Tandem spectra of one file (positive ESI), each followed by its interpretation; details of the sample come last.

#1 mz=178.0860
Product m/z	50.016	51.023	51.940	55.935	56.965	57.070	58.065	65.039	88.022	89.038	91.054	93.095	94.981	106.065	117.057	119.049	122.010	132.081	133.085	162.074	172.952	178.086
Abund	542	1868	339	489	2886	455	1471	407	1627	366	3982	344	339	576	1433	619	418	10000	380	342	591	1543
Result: Ion C10H12NO2+, likely [M+H]+ of C10H11NO2; structure open. Confidence 0.95. Retention 6.8 min.
Peaks: m/z 51.023 C4H3+ loss of C6H9NO2 | m/z 57.070 C4H9+ loss of C6H3NO2 | m/z 58.065 C3H8N+ loss of C7H4O2 | m/z 65.039 C5H5+ loss of C5H7NO2 | m/z 91.054 C7H7+ loss of C3H5NO2 | m/z 106.065 C7H8N+ loss of C3H4O2 | m/z 117.057 C8H7N+• | m/z 119.049 C8H7O+ loss of C2H5NO | m/z 132.081 C9H10N+ loss of CH2O2 | m/z 178.086 C10H12NO2+ (precursor)

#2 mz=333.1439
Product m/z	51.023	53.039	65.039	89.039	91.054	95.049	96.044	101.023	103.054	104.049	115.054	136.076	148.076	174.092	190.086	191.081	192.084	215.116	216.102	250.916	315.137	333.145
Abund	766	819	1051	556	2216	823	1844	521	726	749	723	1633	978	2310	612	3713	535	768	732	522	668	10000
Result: The ion is C17H21N2O5+. Confidence 0.94. Retention 7.1 min.
Ranked candidates for C17H20N2O5 [M+H]+: Cc1ccc2c(c1)N1C(=O)OCC1CCN(C(=O)CCC(=O)O)C2 (0.14) | something else (0.86)
Peaks: m/z 51.023 C4H3+ | m/z 53.039 C4H5+ | m/z 65.039 C5H5+ | m/z 89.039 C7H5+ | m/z 91.054 C7H7+ | m/z 95.049 C6H7O+ | m/z 96.044 C5H6NO+ | m/z 101.023 C4H5O3+ | m/z 103.054 C8H7+ | m/z 104.049 C7H6N+ | m/z 115.054 C9H7+ | m/z 136.076 C8H10NO+ loss of C9H11NO4 | m/z 148.076 C9H10NO+ loss of C8H11NO4 | m/z 174.092 C11H12NO+ loss of C6H9NO4 | m/z 190.086 C11H12NO2+ loss of C6H9NO3 | m/z 191.081 C10H11N2O2+ loss of C7H10O3 | m/z 216.102 C13H14NO2+ loss of C4H7NO3 | m/z 333.145 C17H21N2O5+ (precursor)

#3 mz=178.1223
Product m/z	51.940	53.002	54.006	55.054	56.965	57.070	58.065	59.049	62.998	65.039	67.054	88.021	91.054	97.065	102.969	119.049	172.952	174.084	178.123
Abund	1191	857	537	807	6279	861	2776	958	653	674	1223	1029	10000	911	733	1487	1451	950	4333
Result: The ion is C11H16NO+. Confidence 0.93. Retention 7.3 min.
Ranked candidates for C11H16NO [M]+: trimethyl(phenacyl)azanium, C[N+](C)(C)CC(=O)c1ccccc1 (0.30) | something else (0.70)
Peaks: m/z 53.002 C3HO+ loss of C8H15N | m/z 55.054 C4H7+ loss of C7H9NO | m/z 57.070 C4H9+ loss of C7H7NO | m/z 58.065 C3H8N+ loss of C8H8O | m/z 59.049 C3H7O+ loss of C8H9N | m/z 65.039 C5H5+ loss of C6H11NO | m/z 67.054 C5H7+ loss of C6H9NO | m/z 91.054 C7H7+ loss of C4H9NO | m/z 97.065 C6H9O+ loss of C5H7N | m/z 119.049 C8H7O+ loss of C3H9N | m/z 178.123 C11H16NO+ (precursor)

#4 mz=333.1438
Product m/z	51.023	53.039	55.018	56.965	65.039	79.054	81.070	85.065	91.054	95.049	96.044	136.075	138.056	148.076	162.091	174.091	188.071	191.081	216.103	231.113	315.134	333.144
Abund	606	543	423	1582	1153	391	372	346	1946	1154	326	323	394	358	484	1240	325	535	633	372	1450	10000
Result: The ion is C17H21N2O5+. Confidence 0.90. Retention 7.5 min.
Peaks: m/z 51.023 C4H3+ | m/z 53.039 C4H5+ | m/z 55.018 C3H3O+ | m/z 65.039 C5H5+ | m/z 79.054 C6H7+ | m/z 81.070 C6H9+ | m/z 85.065 C5H9O+ | m/z 91.054 C7H7+ | m/z 95.049 C6H7O+ | m/z 96.044 C5H6NO+ | m/z 136.075 C8H10NO+ loss of C9H11NO4 | m/z 138.056 C7H8NO2+ loss of C10H13NO3 | m/z 148.076 C9H10NO+ loss of C8H11NO4 | m/z 162.091 C10H12NO+ loss of C7H9NO4 | m/z 174.091 C11H12NO+ loss of C6H9NO4 | m/z 188.071 C11H10NO2+ loss of C6H11NO3 | m/z 191.081 C10H11N2O2+ loss of C7H10O3 | m/z 231.113 C13H15N2O2+ loss of C4H6O3 | m/z 315.134 C17H19N2O4+ loss of H2O | m/z 333.144 C17H21N2O5+ (precursor)

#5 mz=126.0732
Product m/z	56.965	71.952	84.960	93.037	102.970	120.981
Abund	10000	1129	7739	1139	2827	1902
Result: Not annotated. Retention 7.6 min.

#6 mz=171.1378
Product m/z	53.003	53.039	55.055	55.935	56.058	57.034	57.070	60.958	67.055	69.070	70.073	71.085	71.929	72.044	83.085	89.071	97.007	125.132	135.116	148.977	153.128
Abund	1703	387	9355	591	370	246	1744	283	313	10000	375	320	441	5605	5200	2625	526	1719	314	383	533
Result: Ion C10H19O2+, likely [M+H]+ of C10H18O2; structure open. Confidence 0.91. Retention 7.7 min.
Ranked candidates for C10H18O2 [M+H]+: non-8-enyl formate, C=CCCCCCCCOC=O (0.06) | 2,6-dimethylhept-5-enyl formate, CC(C)=CCCC(C)COC=O (0.06) | something else (0.88)
Peaks: m/z 53.003 C3HO+ loss of C7H18O | m/z 55.055 C4H7+ loss of C6H12O2 | m/z 57.070 C4H9+ loss of C6H10O2 | m/z 69.070 C5H9+ loss of C5H10O2 | m/z 83.085 C6H11+ loss of C4H8O2 | m/z 125.132 C9H17+ loss of CH2O2 | m/z 153.128 C10H17O+ loss of H2O

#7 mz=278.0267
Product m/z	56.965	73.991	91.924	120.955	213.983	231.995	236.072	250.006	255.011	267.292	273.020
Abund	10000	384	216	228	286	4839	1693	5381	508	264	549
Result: No annotation. Retention 7.7 min.

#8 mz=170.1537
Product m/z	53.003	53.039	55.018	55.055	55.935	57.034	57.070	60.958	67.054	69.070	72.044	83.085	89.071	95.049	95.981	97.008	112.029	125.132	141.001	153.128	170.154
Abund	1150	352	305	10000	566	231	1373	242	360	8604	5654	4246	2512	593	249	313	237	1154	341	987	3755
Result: The ion is C10H20NO+. Confidence 1.00. Retention 7.7 min.
Peaks: m/z 53.003 C3HO+ loss of C7H19N | m/z 55.055 C4H7+ loss of C6H13NO | m/z 57.070 C4H9+ loss of C6H11NO | m/z 69.070 C5H9+ loss of C5H11NO | m/z 72.044 C3H6NO+ loss of C7H14 | m/z 83.085 C6H11+ loss of C4H9NO | m/z 125.132 C9H17+ loss of CH3NO | m/z 153.128 C10H17O+ loss of NH3 | m/z 170.154 C10H20NO+ (precursor)

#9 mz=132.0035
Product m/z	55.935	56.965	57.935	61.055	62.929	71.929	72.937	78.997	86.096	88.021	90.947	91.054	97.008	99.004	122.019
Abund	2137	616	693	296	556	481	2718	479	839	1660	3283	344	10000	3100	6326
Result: Unknown. Retention 7.8 min.

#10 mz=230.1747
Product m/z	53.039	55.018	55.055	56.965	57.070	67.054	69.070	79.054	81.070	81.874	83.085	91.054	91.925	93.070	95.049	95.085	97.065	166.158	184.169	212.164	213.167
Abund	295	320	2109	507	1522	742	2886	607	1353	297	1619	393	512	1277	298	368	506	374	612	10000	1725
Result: Ion C12H24NO3+, likely [M+H]+ of C12H23NO3; structure open. Confidence 0.95. Retention 8.2 min.
Peaks: m/z 55.055 C4H7+ loss of C8H17NO3 | m/z 57.070 C4H9+ loss of C8H15NO3 | m/z 67.054 C5H7+ loss of C7H17NO3 | m/z 69.070 C5H9+ loss of C7H15NO3 | m/z 79.054 C6H7+ loss of C6H17NO3 | m/z 81.070 C6H9+ loss of C6H15NO3 | m/z 83.085 C6H11+ loss of C6H13NO3 | m/z 93.070 C7H9+ loss of C5H15NO3 | m/z 97.065 C6H9O+ loss of C6H15NO2 | m/z 184.169 C11H22NO+ loss of CH2O2 | m/z 212.164 C12H22NO2+ loss of H2O

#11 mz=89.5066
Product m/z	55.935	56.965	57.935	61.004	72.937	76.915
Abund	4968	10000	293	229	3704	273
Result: Unassigned. Retention 8.2 min.

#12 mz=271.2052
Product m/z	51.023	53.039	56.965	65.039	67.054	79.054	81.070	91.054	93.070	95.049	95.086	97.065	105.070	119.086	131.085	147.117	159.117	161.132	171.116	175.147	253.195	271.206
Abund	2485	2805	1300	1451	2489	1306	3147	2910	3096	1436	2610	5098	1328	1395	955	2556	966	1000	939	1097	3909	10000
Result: The ion is C19H27O+. Likely class: Steroids and steroid derivatives. Confidence 1.00. Retention 8.3 min.
Peaks: m/z 51.023 C4H3+ | m/z 53.039 C4H5+ | m/z 65.039 C5H5+ | m/z 67.054 C5H7+ | m/z 79.054 C6H7+ loss of C13H20O | m/z 81.070 C6H9+ loss of C13H18O | m/z 91.054 C7H7+ loss of C12H20O | m/z 93.070 C7H9+ loss of C12H18O | m/z 95.049 C6H7O+ loss of C13H20 | m/z 95.086 C7H11+ loss of C12H16O | m/z 97.065 C6H9O+ loss of C13H18 | m/z 105.070 C8H9+ loss of C11H18O | m/z 119.086 C9H11+ loss of C10H16O | m/z 131.085 C10H11+ loss of C9H16O | m/z 147.117 C11H15+ loss of C8H12O | m/z 159.117 C12H15+ loss of C7H12O | m/z 161.132 C12H17+ loss of C7H10O | m/z 171.116 C13H15+ loss of C6H12O | m/z 175.147 C13H19+ loss of C6H8O | m/z 253.195 C19H25+ loss of H2O | m/z 271.206 C19H27O+ (precursor)

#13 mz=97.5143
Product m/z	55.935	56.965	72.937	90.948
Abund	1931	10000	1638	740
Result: Not annotated. Retention 8.4 min.

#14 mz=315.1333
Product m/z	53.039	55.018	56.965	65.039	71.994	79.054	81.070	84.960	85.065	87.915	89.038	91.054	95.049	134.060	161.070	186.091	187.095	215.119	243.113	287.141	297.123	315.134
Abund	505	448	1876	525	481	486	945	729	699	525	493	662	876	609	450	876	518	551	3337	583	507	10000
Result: The ion is C17H19N2O4+. Confidence 0.98. Retention 8.5 min.
Peaks: m/z 53.039 C4H5+ | m/z 55.018 C3H3O+ | m/z 65.039 C5H5+ | m/z 79.054 C6H7+ | m/z 81.070 C6H9+ | m/z 85.065 C5H9O+ | m/z 89.038 C7H5+ | m/z 91.054 C7H7+ | m/z 95.049 C6H7O+ | m/z 134.060 C8H8NO+ loss of C9H11NO3 | m/z 161.070 C9H9N2O+ loss of C8H10O3 | m/z 186.091 C12H12NO+ loss of C5H7NO3 | m/z 215.119 C13H15N2O+ loss of C4H4O3 | m/z 243.113 C14H15N2O2+ loss of C3H4O2 | m/z 297.123 C17H17N2O3+ loss of H2O | m/z 315.134 C17H19N2O4+ (precursor)

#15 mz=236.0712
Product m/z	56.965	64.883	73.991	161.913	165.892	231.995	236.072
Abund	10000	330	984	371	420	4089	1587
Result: No confident match or formula. Retention 8.5 min.

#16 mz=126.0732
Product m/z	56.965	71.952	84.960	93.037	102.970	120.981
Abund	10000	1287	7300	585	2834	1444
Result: Unassigned. Retention 8.5 min.

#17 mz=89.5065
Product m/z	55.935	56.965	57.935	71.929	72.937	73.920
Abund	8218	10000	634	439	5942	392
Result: Unassigned. Retention 8.6 min.

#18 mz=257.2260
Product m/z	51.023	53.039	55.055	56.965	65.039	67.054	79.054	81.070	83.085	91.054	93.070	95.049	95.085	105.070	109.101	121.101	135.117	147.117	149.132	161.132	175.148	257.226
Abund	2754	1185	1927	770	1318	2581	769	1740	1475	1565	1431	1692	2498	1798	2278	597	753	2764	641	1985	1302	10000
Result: The ion is C19H29+. Likely class: Steroids and steroid derivatives. Confidence 1.00. Retention 8.8 min.
Ranked candidates: Androstane-3,17-diol, CC12CCC3C(CCC4CC(O)CCC43C)C1CCC2O as [M+H-2H2O]+ (0.20) | CC12C=CCC1C1CC=C3CCCCC3(C)C1CC2 as [M+H]+ (0.12) | Androstenol, CC12C=CCC1C1CCC3CC(O)CCC3(C)C1CC2 as [M+H-H2O]+ (0.09) | CC12CCCC=C1CCC1C2CCC2(C)C(O)CCC12 as [M+H-H2O]+ (0.06) | CC12CCCC1C1C(O)C=C3CCCCC3(C)C1CC2 as [M+H-H2O]+ (0.05) | something else (0.48)
Peaks: m/z 51.023 C4H3+ | m/z 53.039 C4H5+ | m/z 55.055 C4H7+ | m/z 65.039 C5H5+ loss of C14H24 | m/z 67.054 C5H7+ loss of C14H22 | m/z 79.054 C6H7+ loss of C13H22 | m/z 81.070 C6H9+ loss of C13H20 | m/z 83.085 C6H11+ loss of C13H18 | m/z 91.054 C7H7+ loss of C12H22 | m/z 93.070 C7H9+ loss of C12H20 | m/z 95.085 C7H11+ loss of C12H18 | m/z 105.070 C8H9+ loss of C11H20 | m/z 109.101 C8H13+ loss of C11H16 | m/z 121.101 C9H13+ loss of C10H16 | m/z 135.117 C10H15+ loss of C9H14 | m/z 147.117 C11H15+ loss of C8H14 | m/z 149.132 C11H17+ loss of C8H12 | m/z 161.132 C12H17+ loss of C7H12 | m/z 175.148 C13H19+ loss of C6H10 | m/z 257.226 C19H29+ (precursor)

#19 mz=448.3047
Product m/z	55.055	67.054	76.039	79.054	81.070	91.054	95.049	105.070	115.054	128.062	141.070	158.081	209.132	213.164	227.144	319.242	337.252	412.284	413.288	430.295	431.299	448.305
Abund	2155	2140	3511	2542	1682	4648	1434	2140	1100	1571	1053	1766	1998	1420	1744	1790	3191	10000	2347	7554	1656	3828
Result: The ion is C26H42NO5+. Likely class: Steroids and steroid derivatives. Confidence 1.00. Retention 8.9 min.
Peaks: m/z 55.055 C4H7+ | m/z 67.054 C5H7+ | m/z 76.039 C2H6NO2+ | m/z 79.054 C6H7+ | m/z 81.070 C6H9+ | m/z 91.054 C7H7+ | m/z 95.049 C6H7O+ | m/z 105.070 C8H9+ | m/z 115.054 C9H7+ | m/z 128.062 C10H8+• | m/z 141.070 C11H9+ | m/z 158.081 C7H12NO3+ | m/z 209.132 C16H17+ | m/z 213.164 C16H21+ | m/z 227.144 C16H19O+ | m/z 319.242 C24H31+ loss of C2H11NO5 | m/z 337.252 C24H33O+ loss of C2H9NO4 | m/z 412.284 C26H38NO3+ loss of 2 H2O | m/z 430.295 C26H40NO4+ loss of H2O | m/z 448.305 C26H42NO5+ (precursor)

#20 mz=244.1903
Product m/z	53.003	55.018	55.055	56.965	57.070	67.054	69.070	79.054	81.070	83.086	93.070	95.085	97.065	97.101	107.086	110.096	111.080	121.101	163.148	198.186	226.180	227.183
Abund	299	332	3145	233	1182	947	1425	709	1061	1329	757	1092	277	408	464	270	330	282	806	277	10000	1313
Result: Ion C13H26NO3+, likely [M+H]+ of C13H25NO3; structure open. Likely class: Fatty Acyls. Confidence 0.99. Retention 8.9 min.
Peaks: m/z 55.055 C4H7+ loss of C9H19NO3 | m/z 57.070 C4H9+ loss of C9H17NO3 | m/z 67.054 C5H7+ loss of C8H19NO3 | m/z 69.070 C5H9+ loss of C8H17NO3 | m/z 79.054 C6H7+ loss of C7H19NO3 | m/z 81.070 C6H9+ loss of C7H17NO3 | m/z 83.086 C6H11+ loss of C7H15NO3 | m/z 93.070 C7H9+ loss of C6H17NO3 | m/z 95.085 C7H11+ loss of C6H15NO3 | m/z 97.101 C7H13+ loss of C6H13NO3 | m/z 107.086 C8H11+ loss of C5H15NO3 | m/z 163.148 C12H19+ loss of CH7NO3 | m/z 226.180 C13H24NO2+ loss of H2O

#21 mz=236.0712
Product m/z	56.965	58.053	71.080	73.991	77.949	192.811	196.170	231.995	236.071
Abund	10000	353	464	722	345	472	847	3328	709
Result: Unassigned. Retention 8.9 min.

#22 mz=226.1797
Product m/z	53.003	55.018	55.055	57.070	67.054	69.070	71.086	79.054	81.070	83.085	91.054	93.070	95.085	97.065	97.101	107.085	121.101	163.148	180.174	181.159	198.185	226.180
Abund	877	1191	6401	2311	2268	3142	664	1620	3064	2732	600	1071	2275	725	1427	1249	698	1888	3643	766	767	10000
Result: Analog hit: FA 13:1;O2 | [M+H-H2O]+ | delta -0.9840 | +HN -O. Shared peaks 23, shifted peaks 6. Ion formula C13H24NO2+. Probably O replaced by NH (such as acid to amide); the site is not known. The link is tentative. Possibly an in-source product of scan 20. Retention 8.9 min.
Peaks: m/z 53.003 C3HO+ loss of C10H23NO | m/z 55.018 C3H3O+ loss of C10H21NO | m/z 55.055 C4H7+ loss of C9H17NO2 | m/z 57.070 C4H9+ loss of C9H15NO2 | m/z 67.054 C5H7+ loss of C8H17NO2 | m/z 69.070 C5H9+ loss of C8H15NO2 | m/z 71.086 C5H11+ loss of C8H13NO2 | m/z 79.054 C6H7+ loss of C7H17NO2 | m/z 81.070 C6H9+ loss of C7H15NO2 | m/z 83.085 C6H11+ loss of C7H13NO2 | m/z 93.070 C7H9+ loss of C6H15NO2 | m/z 95.085 C7H11+ loss of C6H13NO2 | m/z 97.065 C6H9O+ loss of C7H15NO | m/z 97.101 C7H13+ loss of C6H11NO2 | m/z 107.085 C8H11+ loss of C5H13NO2 | m/z 121.101 C9H13+ loss of C4H11NO2 | m/z 163.148 C12H19+ loss of CH5NO2 | m/z 180.174 C12H22N+ loss of CH2O2 | m/z 181.159 C12H21O+ loss of CH3NO | m/z 226.180 C13H24NO2+ (precursor)

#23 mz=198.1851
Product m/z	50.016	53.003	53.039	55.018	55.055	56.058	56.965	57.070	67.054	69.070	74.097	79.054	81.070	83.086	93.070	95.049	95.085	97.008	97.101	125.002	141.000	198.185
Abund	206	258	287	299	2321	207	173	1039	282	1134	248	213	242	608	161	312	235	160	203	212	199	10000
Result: Ion C12H24NO+, likely [M+H]+ of C12H23NO; structure open. Confidence 0.98. Retention 9.0 min.
Ranked candidates for C12H23NO [M+H]+: Azacyclotridecan-2-one, O=C1CCCCCCCCCCCN1 (0.30) | something else (0.70)
Peaks: m/z 53.003 C3HO+ loss of C9H23N | m/z 53.039 C4H5+ loss of C8H19NO | m/z 55.018 C3H3O+ loss of C9H21N | m/z 55.055 C4H7+ loss of C8H17NO | m/z 57.070 C4H9+ loss of C8H15NO | m/z 67.054 C5H7+ loss of C7H17NO | m/z 69.070 C5H9+ loss of C7H15NO | m/z 74.097 C4H12N+ loss of C8H12O | m/z 79.054 C6H7+ loss of C6H17NO | m/z 81.070 C6H9+ loss of C6H15NO | m/z 83.086 C6H11+ loss of C6H13NO | m/z 93.070 C7H9+ loss of C5H15NO | m/z 95.049 C6H7O+ loss of C6H17N | m/z 95.085 C7H11+ loss of C5H13NO | m/z 97.101 C7H13+ loss of C5H11NO | m/z 198.185 C12H24NO+ (precursor)

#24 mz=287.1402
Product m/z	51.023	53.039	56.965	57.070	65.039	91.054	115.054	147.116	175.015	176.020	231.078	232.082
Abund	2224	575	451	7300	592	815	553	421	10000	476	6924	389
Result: Ion C14H24O4P+, likely [M+H]+ of C14H23O4P; structure open. Confidence 0.99. Retention 9.0 min.
Ranked candidates for C14H23O4P [M+H]+: (2,4-ditert-butylphenyl) dihydrogen phosphate, CC(C)(C)c1ccc(OP(=O)(O)O)c(C(C)(C)C)c1 (0.33) | (3,5-ditert-butylphenyl) dihydrogen phosphate, CC(C)(C)c1cc(OP(=O)(O)O)cc(C(C)(C)C)c1 (0.05) | something else (0.62)
Peaks: m/z 51.023 C4H3+ | m/z 53.039 C4H5+ | m/z 57.070 C4H9+ | m/z 65.039 C5H5+ | m/z 91.054 C7H7+ loss of C7H17O4P | m/z 115.054 C9H7+ loss of C5H17O4P | m/z 147.116 C11H15+ loss of C3H9O4P | m/z 175.015 C6H8O4P+ loss of C8H16 | m/z 231.078 C10H16O4P+ loss of C4H8

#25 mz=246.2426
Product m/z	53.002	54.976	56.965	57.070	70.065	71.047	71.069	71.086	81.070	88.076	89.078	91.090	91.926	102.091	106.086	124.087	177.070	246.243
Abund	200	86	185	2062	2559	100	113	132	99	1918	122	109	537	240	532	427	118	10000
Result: The ion is C14H32NO2+. Confidence 1.00. Retention 9.1 min.
Peaks: m/z 57.070 C4H9+ loss of C10H23NO2 | m/z 71.086 C5H11+ loss of C9H21NO2 | m/z 246.243 C14H32NO2+ (precursor)

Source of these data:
Organism or sample type: Homo sapiens
MS platform: Q Exactive
Material: plasma
Clinical group: first episode psychosis
Data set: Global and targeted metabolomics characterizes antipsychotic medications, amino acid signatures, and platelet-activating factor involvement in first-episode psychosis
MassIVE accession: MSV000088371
